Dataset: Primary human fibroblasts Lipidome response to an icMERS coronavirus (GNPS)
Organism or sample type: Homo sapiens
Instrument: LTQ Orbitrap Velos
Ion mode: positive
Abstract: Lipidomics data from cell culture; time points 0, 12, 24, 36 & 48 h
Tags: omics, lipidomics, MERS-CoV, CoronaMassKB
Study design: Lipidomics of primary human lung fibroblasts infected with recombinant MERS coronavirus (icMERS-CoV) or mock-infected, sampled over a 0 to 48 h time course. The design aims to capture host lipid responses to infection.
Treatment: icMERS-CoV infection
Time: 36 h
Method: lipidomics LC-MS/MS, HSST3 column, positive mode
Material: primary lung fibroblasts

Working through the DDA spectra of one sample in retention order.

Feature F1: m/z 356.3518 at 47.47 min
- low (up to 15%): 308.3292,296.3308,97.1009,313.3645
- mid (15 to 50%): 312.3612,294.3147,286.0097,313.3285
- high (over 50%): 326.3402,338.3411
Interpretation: C22H46NO2+; most likely C22H45NO2 as [M+H]+. No structure assigned. (p = 0.94).
Peaks: 338.3411 C22H44NO+ loss of H2O; 326.3402 C21H44NO+ loss of CH2O; 312.3612 C21H46N+ loss of CO2; 308.3292 C21H42N+ loss of CH4O2; 296.3308 C20H42N+ loss of C2H4O2; 294.3147 C20H40N+ loss of C2H6O2; 97.1009 C7H13+

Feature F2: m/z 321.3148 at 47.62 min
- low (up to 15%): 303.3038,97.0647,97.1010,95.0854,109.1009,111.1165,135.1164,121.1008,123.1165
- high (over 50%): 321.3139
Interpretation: Ion formula C22H41O+; adduct and structure open. (p = 1.00).
Peaks: 321.3139 precursor; 303.3038 C22H39+ loss of H2O; 135.1164 C10H15+; 123.1165 C9H15+; 121.1008 C9H13+; 111.1165 C8H15+; 109.1009 C8H13+; 97.1010 C7H13+; 97.0647 C6H9O+; 95.0854 C7H11+

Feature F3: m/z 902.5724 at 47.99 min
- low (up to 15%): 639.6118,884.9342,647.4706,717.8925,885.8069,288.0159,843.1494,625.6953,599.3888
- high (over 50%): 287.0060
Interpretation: Ion formula C47H85NO13P+; adduct and structure open. Another ion of the same compound would help confirm this. (p = 0.94).
Peaks: 647.4706 C35H67O10+

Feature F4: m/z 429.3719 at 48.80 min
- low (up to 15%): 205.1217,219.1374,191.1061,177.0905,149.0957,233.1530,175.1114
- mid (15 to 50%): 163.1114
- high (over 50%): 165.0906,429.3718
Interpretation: Ion formula C29H49O2+; adduct and structure open. Class: Prenol lipids. (p = 0.98).
Peaks: 429.3718 precursor; 233.1530 C15H21O2+; 219.1374 C14H19O2+; 205.1217 C13H17O2+; 191.1061 C12H15O2+; 177.0905 C11H13O2+; 175.1114 C12H15O+; 165.0906 C10H13O2+; 163.1114 C11H15O+; 149.0957 C10H13O+

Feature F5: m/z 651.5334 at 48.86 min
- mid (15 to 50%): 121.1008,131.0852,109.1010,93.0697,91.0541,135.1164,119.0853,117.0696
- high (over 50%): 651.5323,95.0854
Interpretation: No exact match. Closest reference: DG 36:6 ([M+H-H2O]+ 595.4721), shifted by +56.0626 (+C4H8). That gives C43H71O4+. The link is tentative.
Peaks: 651.5323 precursor; 135.1164 C10H15+; 131.0852 C10H11+; 121.1008 C9H13+; 119.0853 C9H11+; 117.0696 C9H9+; 109.1010 C8H13+; 95.0854 C7H11+; 93.0697 C7H9+; 91.0541 C7H7+

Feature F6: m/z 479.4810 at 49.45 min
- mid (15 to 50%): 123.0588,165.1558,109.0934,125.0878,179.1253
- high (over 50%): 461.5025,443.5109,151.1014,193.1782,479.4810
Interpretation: Unknown.

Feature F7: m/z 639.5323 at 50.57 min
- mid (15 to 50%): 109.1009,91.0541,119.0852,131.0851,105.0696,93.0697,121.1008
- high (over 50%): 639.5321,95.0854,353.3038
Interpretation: Best ion formula, uncertain: C42H71O4+.
Peaks: 639.5321 precursor; 353.3038 C22H41O3+; 131.0851 C10H11+; 121.1008 C9H13+; 119.0852 C9H11+; 109.1009 C8H13+; 105.0696 C8H9+; 95.0854 C7H11+; 93.0697 C7H9+; 91.0541 C7H7+

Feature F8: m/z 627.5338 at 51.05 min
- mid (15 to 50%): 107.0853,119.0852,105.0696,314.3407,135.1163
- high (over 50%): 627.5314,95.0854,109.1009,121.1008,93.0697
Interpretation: C41H71O4+; most likely C41H72O5 as [M+H-H2O]+. No structure assigned. Class: Glycerolipids. (p = 0.94).
Peaks: 627.5314 precursor; 135.1163 C10H15+; 121.1008 C9H13+; 119.0852 C9H11+; 109.1009 C8H13+; 107.0853 C8H11+; 105.0696 C8H9+; 95.0854 C7H11+; 93.0697 C7H9+

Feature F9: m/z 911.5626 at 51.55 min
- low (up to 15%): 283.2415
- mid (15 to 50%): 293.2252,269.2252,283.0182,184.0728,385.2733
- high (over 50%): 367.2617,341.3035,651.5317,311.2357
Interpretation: C49H84O13P+; most likely C49H83O13P as [M+H]+. No structure assigned. (p = 0.94).
Peaks: 341.3035 C21H41O3+; 283.2415 C21H31+; 269.2252 C20H29+; 184.0728 C9H12O4+•

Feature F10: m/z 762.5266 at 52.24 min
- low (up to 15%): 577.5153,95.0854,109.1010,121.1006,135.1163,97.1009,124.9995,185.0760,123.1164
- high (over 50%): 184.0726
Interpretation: C40H77NO10P+; most likely C40H76NO10P as [M+H]+. No structure assigned. Class: Glycerophospholipids. (p = 0.96).
Peaks: 577.5153 C37H69O4+; 184.0726 C5H15NO4P+; 135.1163 C10H15+; 124.9995 C2H6O4P+; 121.1006 C9H13+; 109.1010 C8H13+; 97.1009 C7H13+; 95.0854 C7H11+

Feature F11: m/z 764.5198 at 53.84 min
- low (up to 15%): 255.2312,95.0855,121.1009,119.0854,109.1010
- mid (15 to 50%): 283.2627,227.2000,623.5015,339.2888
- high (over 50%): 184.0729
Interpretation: Formula only (level 4): ion C43H75NO8P+; adduct uncertain.
Peaks: 623.5015 C41H67O4+; 339.2888 C21H39O3+; 283.2627 C18H35O2+; 255.2312 C16H31O2+; 227.2000 C14H27O2+; 184.0729 C5H15NO4P+; 121.1009 C9H13+; 119.0854 C9H11+; 109.1010 C8H13+; 95.0855 C7H11+

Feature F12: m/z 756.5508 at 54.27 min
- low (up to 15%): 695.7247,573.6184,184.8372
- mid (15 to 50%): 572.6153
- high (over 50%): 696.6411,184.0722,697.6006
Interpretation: [M+H]+ of PC 34:3, C42H78NO8P (rule-based lipid annotation).
Peaks: 572.6153 C40H78N+; 184.0722 C5H15NO4P+

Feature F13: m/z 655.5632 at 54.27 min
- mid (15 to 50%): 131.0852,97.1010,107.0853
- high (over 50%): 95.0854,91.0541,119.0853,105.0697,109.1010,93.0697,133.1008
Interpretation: C43H75O4+; most likely C43H76O5 as [M+H-H2O]+. No structure assigned. Class: Glycerolipids. (p = 0.97).
Peaks: 133.1008 C10H13+; 131.0852 C10H11+; 119.0853 C9H11+; 109.1010 C8H13+; 107.0853 C8H11+; 105.0697 C8H9+; 97.1010 C7H13+; 95.0854 C7H11+; 93.0697 C7H9+; 91.0541 C7H7+

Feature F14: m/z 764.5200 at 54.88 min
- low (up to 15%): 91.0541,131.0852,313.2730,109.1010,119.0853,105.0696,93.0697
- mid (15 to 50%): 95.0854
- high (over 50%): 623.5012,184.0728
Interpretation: Ion formula C43H75NO8P+; adduct and structure open. (p = 1.00).
Peaks: 623.5012 C41H67O4+; 313.2730 C19H37O3+; 184.0728 C5H15NO4P+; 131.0852 C10H11+; 119.0853 C9H11+; 109.1010 C8H13+; 105.0696 C8H9+; 95.0854 C7H11+; 93.0697 C7H9+; 91.0541 C7H7+

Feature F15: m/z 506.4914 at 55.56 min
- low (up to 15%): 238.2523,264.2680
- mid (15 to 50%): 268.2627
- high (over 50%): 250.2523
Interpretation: C33H64NO2+; most likely C33H65NO3 as [M+H-H2O]+. No structure assigned. Class: Sphingolipids. (p = 0.98).
Peaks: 268.2627 C17H34NO+; 264.2680 C18H34N+; 250.2523 C17H32N+; 238.2523 C16H32N+

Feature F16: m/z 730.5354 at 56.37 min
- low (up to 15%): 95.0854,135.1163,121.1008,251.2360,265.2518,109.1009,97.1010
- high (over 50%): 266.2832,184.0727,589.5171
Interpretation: Ion formula C40H77NO8P+; adduct and structure open. (p = 0.99).
Peaks: 589.5171 C38H69O4+; 266.2832 C18H36N+; 265.2518 C18H33O+; 251.2360 C17H31O+; 184.0727 C5H15NO4P+; 135.1163 C10H15+; 121.1008 C9H13+; 109.1009 C8H13+; 97.1010 C7H13+; 95.0854 C7H11+

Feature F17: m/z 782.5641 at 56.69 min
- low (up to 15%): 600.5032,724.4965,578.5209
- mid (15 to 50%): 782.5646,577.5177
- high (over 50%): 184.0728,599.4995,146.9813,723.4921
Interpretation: Ion formula C42H82NNaO8P+; adduct and structure open. (p = 0.97).
Peaks: 782.5646 precursor; 723.4921 C39H73NaO8P+ loss of C3H9N; 146.9813 C2H5NaO4P+

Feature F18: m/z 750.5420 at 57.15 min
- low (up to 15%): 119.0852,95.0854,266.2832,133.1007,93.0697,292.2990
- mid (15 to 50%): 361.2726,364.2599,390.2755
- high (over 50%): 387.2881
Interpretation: Ion formula C43H77NO7P+; adduct and structure open. Class: Glycerophospholipids. (p = 1.00).
Peaks: 387.2881 C25H39O3+; 361.2726 C23H37O3+; 292.2990 C20H38N+; 266.2832 C18H36N+; 133.1007 C10H13+; 119.0852 C9H11+; 95.0854 C7H11+; 93.0697 C7H9+

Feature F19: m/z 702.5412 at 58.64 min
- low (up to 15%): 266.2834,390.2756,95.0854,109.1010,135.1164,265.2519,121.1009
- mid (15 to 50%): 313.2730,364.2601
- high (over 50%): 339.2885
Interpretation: Ion formula C39H77NO7P+; adduct and structure open. (p = 0.99).
Peaks: 390.2756 C20H41NO4P+; 339.2885 C21H39O3+; 313.2730 C19H37O3+; 266.2834 C18H36N+; 95.0854 C7H11+

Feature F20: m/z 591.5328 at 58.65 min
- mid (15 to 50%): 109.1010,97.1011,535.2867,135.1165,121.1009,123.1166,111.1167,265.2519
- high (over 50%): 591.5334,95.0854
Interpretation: C38H71O4+; most likely C38H72O5 as [M+H-H2O]+. No structure assigned. Class: Glycerolipids. (p = 0.94).
Peaks: 591.5334 precursor; 265.2519 C18H33O+; 135.1165 C10H15+; 123.1166 C9H15+; 121.1009 C9H13+; 111.1167 C8H15+; 109.1010 C8H13+; 97.1011 C7H13+; 95.0854 C7H11+

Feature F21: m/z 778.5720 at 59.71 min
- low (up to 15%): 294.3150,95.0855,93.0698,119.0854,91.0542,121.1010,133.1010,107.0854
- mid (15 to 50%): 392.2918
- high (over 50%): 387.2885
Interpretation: Ion formula C45H81NO7P+; adduct and structure open. (p = 1.00).
Peaks: 387.2885 C25H39O3+; 294.3150 C20H40N+; 133.1010 C10H13+; 121.1010 C9H13+; 119.0854 C9H11+; 107.0854 C8H11+; 95.0855 C7H11+; 93.0698 C7H9+; 91.0542 C7H7+

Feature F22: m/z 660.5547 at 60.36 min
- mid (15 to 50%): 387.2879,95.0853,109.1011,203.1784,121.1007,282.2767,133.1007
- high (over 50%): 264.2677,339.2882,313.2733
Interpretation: Ion formula C41H74NO5+; adduct and structure open. (p = 0.98).
Peaks: 387.2879 C25H39O3+; 339.2882 C21H39O3+; 313.2733 C19H37O3+; 282.2767 C18H36NO+; 264.2677 C18H34N+; 203.1784 C15H23+; 133.1007 C10H13+; 121.1007 C9H13+; 109.1011 C8H13+; 95.0853 C7H11+

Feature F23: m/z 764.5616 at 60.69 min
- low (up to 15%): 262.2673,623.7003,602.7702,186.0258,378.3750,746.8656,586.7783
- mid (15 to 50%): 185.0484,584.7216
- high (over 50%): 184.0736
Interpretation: [M+H]+ of PC O-36:6, C44H78NO7P (rule-based lipid annotation).
Peaks: 378.3750 C25H48NO+; 184.0736 C5H15NO4P+

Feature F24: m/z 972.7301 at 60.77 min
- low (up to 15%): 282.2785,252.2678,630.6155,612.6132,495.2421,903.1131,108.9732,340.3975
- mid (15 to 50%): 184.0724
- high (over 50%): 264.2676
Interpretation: C54H102NO13+; most likely C54H101NO13 as [M+H]+. No structure assigned. (p = 0.96).
Peaks: 630.6155 C42H80NO2+; 495.2421 C22H39O12+; 282.2785 C18H36NO+; 264.2676 C18H34N+; 252.2678 C17H34N+; 184.0724 C9H12O4+•

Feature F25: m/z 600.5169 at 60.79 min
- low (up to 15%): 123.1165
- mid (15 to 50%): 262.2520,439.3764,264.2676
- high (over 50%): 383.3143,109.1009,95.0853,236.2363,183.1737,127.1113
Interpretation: Ion formula C35H70NO6+; adduct and structure open. Class: Glycerolipids. (p = 1.00).
Peaks: 439.3764 C27H51O4+; 383.3143 C23H43O4+; 264.2676 C18H34N+; 262.2520 C18H32N+; 236.2363 C16H30N+; 183.1737 C12H23O+; 127.1113 C8H15O+; 123.1165 C9H15+; 109.1009 C8H13+; 95.0853 C7H11+

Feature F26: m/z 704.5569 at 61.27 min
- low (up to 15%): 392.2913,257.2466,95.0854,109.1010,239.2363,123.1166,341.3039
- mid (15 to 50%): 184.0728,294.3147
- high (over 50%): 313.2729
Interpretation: [M+H]+ of PE O-34:1, C39H78NO7P. (p = 0.99).
Peaks: 392.2913 C20H43NO4P+; 313.2729 C19H37O3+; 294.3147 C20H40N+; 257.2466 C16H33O2+; 239.2363 C16H31O+; 184.0728 C5H15NO4P+; 109.1010 C8H13+; 95.0854 C7H11+

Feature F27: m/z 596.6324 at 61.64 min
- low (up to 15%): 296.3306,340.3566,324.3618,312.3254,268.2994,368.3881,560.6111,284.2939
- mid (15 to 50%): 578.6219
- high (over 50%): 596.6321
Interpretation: C39H82NO2+; most likely C39H81NO2 as [M+H]+. No structure assigned. (p = 0.84).
Peaks: 596.6321 precursor; 578.6219 C39H80NO+ loss of H2O; 560.6111 C39H78N+ loss of 2 H2O; 368.3881 C24H50NO+; 340.3566 C22H46NO+; 324.3618 C22H46N+; 312.3254 C20H42NO+; 296.3306 C20H42N+; 284.2939 C18H38NO+; 268.2994 C18H38N+

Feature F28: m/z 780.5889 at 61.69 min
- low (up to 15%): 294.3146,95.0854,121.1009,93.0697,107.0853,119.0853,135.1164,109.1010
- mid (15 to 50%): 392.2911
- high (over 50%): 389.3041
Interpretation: Ion formula C45H83NO7P+; adduct and structure open. (p = 1.00).
Peaks: 389.3041 C25H41O3+; 294.3146 C20H40N+; 121.1009 C9H13+; 119.0853 C9H11+; 107.0853 C8H11+; 95.0854 C7H11+; 93.0697 C7H9+

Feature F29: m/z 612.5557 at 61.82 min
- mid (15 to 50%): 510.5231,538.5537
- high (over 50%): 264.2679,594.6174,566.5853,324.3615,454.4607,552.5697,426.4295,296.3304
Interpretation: Ion formula C37H74NO5+; adduct and structure open. (p = 0.93).
Peaks: 538.5537 C35H72NO2+ loss of C2H2O3; 510.5231 C33H68NO2+; 454.4607 C29H60NO2+; 426.4295 C27H56NO2+; 324.3615 C22H46N+; 296.3304 C20H42N+; 264.2679 C18H34N+

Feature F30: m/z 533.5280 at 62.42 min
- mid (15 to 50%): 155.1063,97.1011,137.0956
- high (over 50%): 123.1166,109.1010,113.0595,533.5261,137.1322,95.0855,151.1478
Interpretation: C36H69O2+; most likely C36H68O2 as [M+H]+. No structure assigned. (p = 0.89).
Peaks: 533.5261 precursor; 155.1063 C9H15O2+; 151.1478 C11H19+; 137.1322 C10H17+; 137.0956 C9H13O+; 123.1166 C9H15+; 113.0595 C6H9O2+; 109.1010 C8H13+; 97.1011 C7H13+; 95.0855 C7H11+

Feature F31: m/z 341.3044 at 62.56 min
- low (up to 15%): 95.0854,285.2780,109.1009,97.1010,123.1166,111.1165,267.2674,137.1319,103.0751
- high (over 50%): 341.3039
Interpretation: Ion formula C21H41O3+; adduct and structure open. May be an in-source fragment. (p = 1.00).
Peaks: 341.3039 precursor; 285.2780 C18H37O2+ loss of C3H4O; 267.2674 C18H35O+ loss of C3H6O2; 137.1319 C10H17+; 123.1166 C9H15+; 111.1165 C8H15+; 109.1009 C8H13+; 103.0751 C5H11O2+; 97.1010 C7H13+; 95.0854 C7H11+

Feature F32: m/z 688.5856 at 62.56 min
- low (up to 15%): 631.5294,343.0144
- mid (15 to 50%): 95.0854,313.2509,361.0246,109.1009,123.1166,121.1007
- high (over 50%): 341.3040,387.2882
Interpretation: [M+NH4]+ of DG 18:0_22:5, C43H74O5 (rule-based lipid annotation).
Peaks: 631.5294 C40H71O5+ loss of C3H7N; 387.2882 C25H39O3+; 341.3040 C21H41O3+; 313.2509 C22H33O+; 123.1166 C9H15+; 121.1007 C9H13+; 109.1009 C8H13+; 95.0854 C7H11+

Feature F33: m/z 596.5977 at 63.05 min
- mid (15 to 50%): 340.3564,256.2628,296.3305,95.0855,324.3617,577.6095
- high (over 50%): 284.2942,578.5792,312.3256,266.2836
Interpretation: C38H78NO3+; most likely C38H77NO3 as [M+H]+. No structure assigned. (p = 0.94).
Peaks: 340.3564 C22H46NO+; 324.3617 C22H46N+; 312.3256 C20H42NO+; 296.3305 C20H42N+; 284.2942 C18H38NO+; 266.2836 C18H36N+; 256.2628 C16H34NO+; 95.0855 C7H11+

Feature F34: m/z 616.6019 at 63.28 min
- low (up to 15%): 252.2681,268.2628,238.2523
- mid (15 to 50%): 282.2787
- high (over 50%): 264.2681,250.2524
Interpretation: Ion formula C41H78NO2+; adduct and structure open. (p = 0.99).
Peaks: 282.2787 C18H36NO+; 268.2628 C17H34NO+; 264.2681 C18H34N+; 252.2681 C17H34N+; 250.2524 C17H32N+; 238.2523 C16H32N+

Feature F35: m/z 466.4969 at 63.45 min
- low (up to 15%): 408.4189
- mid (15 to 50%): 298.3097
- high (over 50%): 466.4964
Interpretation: Ion formula C31H64NO+; adduct and structure open. (p = 0.95).
Peaks: 466.4964 precursor; 408.4189 C27H54NO+ loss of C4H10; 298.3097 C19H40NO+

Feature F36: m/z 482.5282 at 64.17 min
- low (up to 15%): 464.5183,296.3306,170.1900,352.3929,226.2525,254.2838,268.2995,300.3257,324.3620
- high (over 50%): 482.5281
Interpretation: C32H68NO+; most likely C32H67NO as [M+H]+. No structure assigned. (p = 0.95).
Peaks: 482.5281 precursor; 464.5183 C32H66N+ loss of H2O; 352.3929 C24H50N+; 324.3620 C22H46N+; 300.3257 C19H42NO+; 296.3306 C20H42N+; 268.2995 C18H38N+; 254.2838 C17H36N+; 226.2525 C15H32N+; 170.1900 C11H24N+
Chance of each structure for C32H67NO [M+H]+: CCCCCCCCCCCCCCCCCC[NH+]([O-])CCCCCCCCCCCCCC (in silico), p=0.07; N,N-dihexadecylhydroxylamine, CCCCCCCCCCCCCCCCN(O)CCCCCCCCCCCCCCCC, p=0.06; other, p=0.87

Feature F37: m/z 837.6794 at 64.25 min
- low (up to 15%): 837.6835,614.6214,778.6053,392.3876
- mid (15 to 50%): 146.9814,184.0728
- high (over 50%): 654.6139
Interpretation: C47H95N2NaO6P+; most likely C47H95N2O6P as [M+Na]+. No structure assigned. Class: Sphingolipids. (p = 0.93).
Peaks: 837.6835 precursor; 778.6053 C44H86NNaO6P+ loss of C3H9N; 146.9814 C2H5NaO4P+

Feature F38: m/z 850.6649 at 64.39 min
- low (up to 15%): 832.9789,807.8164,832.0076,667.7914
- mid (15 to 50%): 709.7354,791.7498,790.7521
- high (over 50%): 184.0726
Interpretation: [M+H]+ of PC O-42:5, C50H92NO7P (rule-based lipid annotation).
Peaks: 184.0726 C5H15NO4P+
